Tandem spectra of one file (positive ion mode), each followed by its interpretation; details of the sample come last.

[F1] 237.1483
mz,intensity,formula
237.148,100,precursor
121.101,74,
123.081,73,
177.127,64,C12H17O+
159.117,60,C12H15+
219.138,60,C14H19O2+
107.086,50,C8H11+
179.107,48,C11H15O2+
109.101,48,C8H13+
137.096,46,
123.044,46,C7H7O2+
95.086,43,C7H11+
191.143,43,C13H19O+
133.101,41,
195.138,39,C12H19O2+
119.086,36,C9H11+
173.132,36,C13H17+
135.117,31,
109.065,30,C7H9O+
177.091,27,C11H13O2+
93.070,27,C7H9+
149.132,27,C11H17+
ID: Composition C14H21O3+; not identified further. Retention time: 7.5 min.
Chance of each structure for C14H20O3 [M+H]+: CC(=O)C=C(C)C12OOC(C=C1C)CC2(C)C (0.17); CC(=O)C=C(C)C12OC1(C)C1OC1CC2(C)C (0.05); none of these (0.78)

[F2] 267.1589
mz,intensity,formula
231.138,100,C15H19O2+
123.081,97,
249.149,78,C15H21O3+
267.159,69,precursor
95.086,60,C7H11+
121.101,56,
189.127,54,C13H17O+
109.065,54,C7H9O+
133.101,52,
107.086,49,C8H11+
109.101,48,C8H13+
207.138,44,C13H19O2+
149.096,43,C10H13O+
119.086,42,C9H11+
169.086,37,C9H13O3+
235.133,36,C14H19O3+
97.065,35,C6H9O+
147.117,34,C11H15+
203.143,33,C14H19O+
221.153,33,C14H21O2+
93.070,33,C7H9+
217.122,32,C14H17O2+
ID: Composition C15H23O4+; not identified further. Retention time: 7.5 min.

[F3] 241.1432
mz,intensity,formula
123.081,100,
183.101,72,C10H15O3+
109.065,46,C7H9O+
149.096,35,C10H13O+
121.101,35,
163.112,21,C11H15O+
141.091,18,C8H13O2+
127.075,17,C7H11O2+
223.132,15,C13H19O3+
191.106,14,C12H15O2+
145.101,13,
173.096,8,C12H13O+
109.101,7,C8H13+
151.075,7,C9H11O2+
107.086,7,C8H11+
95.086,6,C7H11+
95.050,6,C6H7O+
81.070,6,C6H9+
93.070,6,C7H9+
139.112,5,C9H15O+
241.142,5,precursor
99.044,5,C5H7O2+
ID: Composition C13H21O4+; not identified further. Retention time: 7.6 min.

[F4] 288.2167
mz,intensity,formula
149.132,100,C11H17+
109.101,75,C8H13+
253.180,61,C15H25O3+
217.159,41,C15H21O+
189.164,41,C14H21+
235.169,39,C15H23O2+
271.190,28,
225.185,24,C14H25O2+
115.076,24,C6H11O2+
119.086,21,C9H11+
95.086,17,C7H11+
207.174,17,C14H23O+
125.133,16,C9H17+
165.164,16,C12H21+
107.086,15,C8H11+
83.086,12,C6H11+
175.148,12,C13H19+
159.117,10,C12H15+
133.101,9,
193.159,9,C13H21O+
121.101,9,
97.065,9,C6H9O+
ID: Ion C15H30NO4+, likely [M+NH4]+ of C15H26O4; structure open. Retention time: 7.6 min.

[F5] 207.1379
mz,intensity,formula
207.138,100,precursor
85.029,63,C4H5O2+
189.127,58,C13H17O+
147.117,55,C11H15+
149.096,47,C10H13O+
123.117,47,C9H15+
119.086,45,C9H11+
107.086,40,C8H11+
165.127,39,C11H17O+
133.101,38,
189.091,35,
137.096,32,
161.132,31,C12H17+
121.101,29,
147.080,27,C10H11O+
149.132,27,C11H17+
105.070,25,C8H9+
123.081,22,
95.086,20,C7H11+
109.065,20,C7H9O+
151.075,17,C9H11O2+
161.096,16,C11H13O+
ID: Composition C13H19O2+; not identified further. Co-elutes with F2, which gives this ion as a fragment: possibly formed in the source. Retention time: 7.6 min.

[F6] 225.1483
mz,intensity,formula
207.138,100,C13H19O2+
107.086,98,C8H11+
149.132,96,C11H17+
121.101,92,
147.117,84,C11H15+
109.101,83,C8H13+
165.127,81,C11H17O+
123.117,81,C9H15+
149.096,77,C10H13O+
119.086,74,C9H11+
151.075,72,C9H11O2+
109.065,64,C7H9O+
123.081,62,
161.132,59,C12H17+
189.127,57,C13H17O+
99.044,55,C5H7O2+
95.086,53,C7H11+
85.029,52,C4H5O2+
137.096,52,
165.091,51,C10H13O2+
225.147,49,precursor
133.101,44,
ID: Composition C13H21O3+; not identified further. Retention time: 7.6 min.

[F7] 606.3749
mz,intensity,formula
606.376,100,precursor
166.123,27,C10H16NO+
114.066,20,C4H8N3O+
588.365,13,C32H50N3O7+
198.123,6,C9H16N3O2+
84.056,5,C3H6N3+
104.107,3,C5H14NO+
93.070,3,C7H9+
164.118,3,C9H14N3+
570.352,3,
97.065,3,C6H9O+
121.101,2,
107.086,2,C8H11+
123.081,2,
338.208,2,C17H28N3O4+
109.065,2,C7H9O+
145.101,2,
120.081,2,C8H10N+
119.086,2,C9H11+
105.070,2,C8H9+
96.056,2,C4H6N3+
81.070,2,C6H9+
ID: Tentative composition C32H52N3O8+. Retention time: 7.6 min.

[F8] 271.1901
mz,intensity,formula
149.132,100,C11H17+
109.101,76,C8H13+
189.164,30,C14H21+
217.159,30,C15H21O+
119.086,24,C9H11+
115.076,24,C6H11O2+
107.086,22,C8H11+
95.086,20,C7H11+
253.180,19,C15H25O3+
235.169,19,C15H23O2+
83.086,14,C6H11+
121.101,13,
133.101,13,
97.065,12,C6H9O+
159.117,12,C12H15+
175.148,12,C13H19+
135.080,11,
207.174,11,C14H23O+
193.159,10,C13H21O+
177.127,10,C12H17O+
125.096,10,C8H13O+
225.185,10,C14H25O2+
ID: Composition C15H27O4+; not identified further. Retention time: 7.6 min.

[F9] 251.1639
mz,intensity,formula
251.164,100,precursor
177.091,92,C11H13O2+
123.081,74,
233.153,74,C15H21O2+
135.080,63,
107.086,58,C8H11+
191.143,54,C13H19O+
121.101,49,
191.107,49,C12H15O2+
173.132,49,C13H17+
95.086,47,C7H11+
145.101,46,
149.096,45,C10H13O+
109.101,44,C8H13+
133.101,39,
163.112,39,C11H15O+
175.112,35,C12H15O+
215.143,34,C15H19O+
137.096,34,
147.117,33,C11H15+
205.159,33,C14H21O+
187.148,32,C14H19+
ID: Composition C15H23O3+; not identified further. Retention time: 7.6 min.

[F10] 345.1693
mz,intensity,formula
149.060,100,C9H9O2+
345.169,96,precursor
327.159,61,
285.148,48,C18H21O3+
281.153,46,C19H21O2+
309.148,43,
161.096,39,C11H13O+
299.164,32,C19H23O3+
191.070,30,C11H11O3+
230.186,28,
93.070,28,C7H9+
137.096,28,
123.081,27,
95.086,24,C7H11+
328.111,24,
107.086,24,C8H11+
173.096,23,C12H13O+
267.138,23,
97.065,23,C6H9O+
133.101,23,
239.143,22,C17H19O+
149.096,22,C10H13O+
ID: Composition C20H25O5+; not identified further. Retention time: 7.6 min.

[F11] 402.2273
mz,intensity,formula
135.080,100,
384.217,65,C23H30NO4+
91.055,59,C7H7+
161.096,34,C11H13O+
123.081,32,
169.101,30,C13H13+
120.081,29,C8H10N+
147.080,28,C10H11O+
107.086,25,C8H11+
131.086,25,C10H11+
117.070,22,C9H9+
181.101,21,C14H13+
97.065,21,C6H9O+
109.065,21,C7H9O+
291.174,21,
105.070,20,C8H9+
129.070,20,C10H9+
119.086,19,C9H11+
175.112,19,C12H15O+
109.101,18,C8H13+
95.086,18,C7H11+
133.101,18,
ID: Composition C23H32NO5+; not identified further. Retention time: 7.6 min.

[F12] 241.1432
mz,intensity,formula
123.080,100,
183.101,77,C10H15O3+
109.065,46,C7H9O+
149.096,34,C10H13O+
121.101,33,
127.075,17,C7H11O2+
163.111,17,C11H15O+
141.091,14,C8H13O2+
191.106,13,C12H15O2+
145.101,11,
173.096,8,C12H13O+
139.112,6,C9H15O+
95.049,6,C6H7O+
151.075,6,C9H11O2+
223.133,5,C13H19O3+
95.086,5,C7H11+
109.101,4,C8H13+
241.142,4,precursor
97.065,4,
81.070,4,
93.070,4,
107.086,4,
ID: Composition C13H21O4+; not identified further. Retention time: 7.6 min.

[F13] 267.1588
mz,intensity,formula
169.086,100,C9H13O3+
109.065,63,C7H9O+
123.081,46,
267.158,32,precursor
249.148,30,
207.138,25,C13H19O2+
189.127,22,C13H17O+
231.138,21,C15H19O2+
121.101,20,
235.133,18,C14H19O3+
95.086,18,C7H11+
165.091,18,C10H13O2+
81.070,17,C6H9+
133.101,17,
107.086,16,C8H11+
139.075,16,C8H11O2+
119.086,16,C9H11+
109.101,15,C8H13+
97.065,15,C6H9O+
113.060,14,C6H9O2+
149.096,13,C10H13O+
217.122,13,C14H17O2+
ID: Composition C15H23O4+; not identified further. Retention time: 7.7 min.

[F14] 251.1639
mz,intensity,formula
251.164,100,precursor
233.153,85,C15H21O2+
191.107,84,C12H15O2+
123.081,73,
107.086,53,C8H11+
173.133,53,C13H17+
149.096,49,C10H13O+
177.091,46,C11H13O2+
121.101,46,
109.102,45,C8H13+
135.080,44,
145.101,43,
133.101,41,
163.112,40,C11H15O+
95.050,38,C6H7O+
137.096,38,
95.086,38,C7H11+
191.143,37,C13H19O+
205.159,36,C14H21O+
215.143,34,C15H19O+
175.112,33,C12H15O+
119.086,32,C9H11+
ID: Composition C15H23O3+; not identified further. Retention time: 7.7 min.

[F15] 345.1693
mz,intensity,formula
345.169,100,precursor
149.060,65,C9H9O2+
327.159,43,C20H23O4+
285.148,37,C18H21O3+
309.148,28,C20H21O3+
95.086,26,C7H11+
281.154,25,C19H21O2+
191.070,24,C11H11O3+
299.164,24,C19H23O3+
123.081,23,
137.096,23,
161.096,23,C11H13O+
109.102,23,C8H13+
93.070,21,C7H9+
107.086,20,C8H11+
97.065,20,C6H9O+
267.138,20,C18H19O2+
119.086,19,C9H11+
149.096,19,C10H13O+
133.101,18,
239.143,18,C17H19O+
121.101,17,
ID: Composition C20H25O5+; not identified further. Retention time: 7.7 min.

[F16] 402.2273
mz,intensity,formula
384.217,100,C23H30NO4+
135.080,99,
91.055,75,C7H7+
161.096,43,C11H13O+
161.132,35,C12H17+
131.086,29,C10H11+
107.086,28,C8H11+
147.080,23,C10H11O+
133.101,21,
169.101,21,C13H13+
120.081,21,C8H10N+
105.070,20,C8H9+
366.206,20,
291.174,19,
123.081,19,
119.086,18,C9H11+
117.070,18,C9H9+
129.070,17,C10H9+
179.107,17,C11H15O2+
175.112,17,C12H15O+
109.065,16,C7H9O+
147.117,15,C11H15+
ID: Composition C23H32NO5+; not identified further. Retention time: 7.7 min.

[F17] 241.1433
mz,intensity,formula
123.081,100,
183.102,71,C10H15O3+
109.065,44,C7H9O+
121.101,40,
149.096,34,C10H13O+
163.112,21,C11H15O+
109.101,17,C8H13+
127.075,17,C7H11O2+
123.117,16,C9H15+
191.107,16,C12H15O2+
107.086,14,C8H11+
141.091,13,C8H13O2+
149.132,13,C11H17+
145.101,13,
95.086,13,C7H11+
223.132,10,
163.148,8,C12H19+
81.070,8,C6H9+
173.096,8,C12H13O+
93.070,7,C7H9+
139.112,7,C9H15O+
95.050,7,C6H7O+
ID: Composition C13H21O4+; not identified further. Retention time: 7.7 min.

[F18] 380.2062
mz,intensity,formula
345.169,100,C20H25O5+
327.159,53,C20H23O4+
149.060,47,C9H9O2+
309.148,31,C20H21O3+
363.180,28,C20H27O6+
285.148,25,C18H21O3+
281.154,22,C19H21O2+
191.070,21,C11H11O3+
299.164,19,C19H23O3+
161.096,13,C11H13O+
267.138,10,C18H19O2+
137.096,9,
271.096,8,
239.143,8,C17H19O+
209.081,7,C11H13O4+
257.153,7,
305.139,7,C17H21O5+
163.075,7,C10H11O2+
201.091,6,C13H13O2+
217.086,6,C13H13O3+
317.175,6,C19H25O4+
173.096,6,C12H13O+
ID: Ion C20H30NO6+, likely [M+NH4]+ of C20H26O6; structure open. Retention time: 7.8 min.

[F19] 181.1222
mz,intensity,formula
181.122,100,precursor
123.081,27,
135.117,23,
163.112,21,C11H15O+
121.101,18,
107.086,15,C8H11+
95.086,8,C7H11+
93.070,7,C7H9+
145.101,7,
125.060,6,C7H9O2+
139.112,5,
139.075,5,C8H11O2+
121.065,4,C8H9O+
81.070,3,C6H9+
79.055,2,C6H7+
135.081,2,
83.050,2,
97.065,2,C6H9O+
105.070,2,C8H9+
119.086,2,C9H11+
123.117,2,
109.101,2,C8H13+
ID: C11H16O2, [M+H]+: Dihydroactinidiolide or an isomer (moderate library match). CC1(C)CCCC2(C)OC(=O)C=C12. Compound class: Organoheterocyclic compounds > Benzofurans. Retention time: 7.8 min.

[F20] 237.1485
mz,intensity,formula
219.138,100,C14H19O2+
173.132,58,C13H17+
237.147,31,precursor
121.101,20,
145.101,16,
177.127,15,C12H17O+
95.086,15,C7H11+
109.101,15,C8H13+
107.086,14,C8H11+
191.143,14,C13H19O+
131.086,14,C10H11+
159.117,13,C12H15+
123.081,13,
119.086,12,C9H11+
195.174,11,
163.075,9,C10H11O2+
133.101,9,
179.107,9,C11H15O2+
177.164,9,
135.117,9,
161.132,9,C12H17+
81.070,8,C6H9+
ID: Ion C14H21O3+, likely [M+H]+ of C14H20O3; structure open. Retention time: 7.8 min.

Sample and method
Source given for the study: environmental samples
MS platform: Q Exactive
Material: seawater dissolved organic matter
Extract: PPL solid-phase extraction
Dataset: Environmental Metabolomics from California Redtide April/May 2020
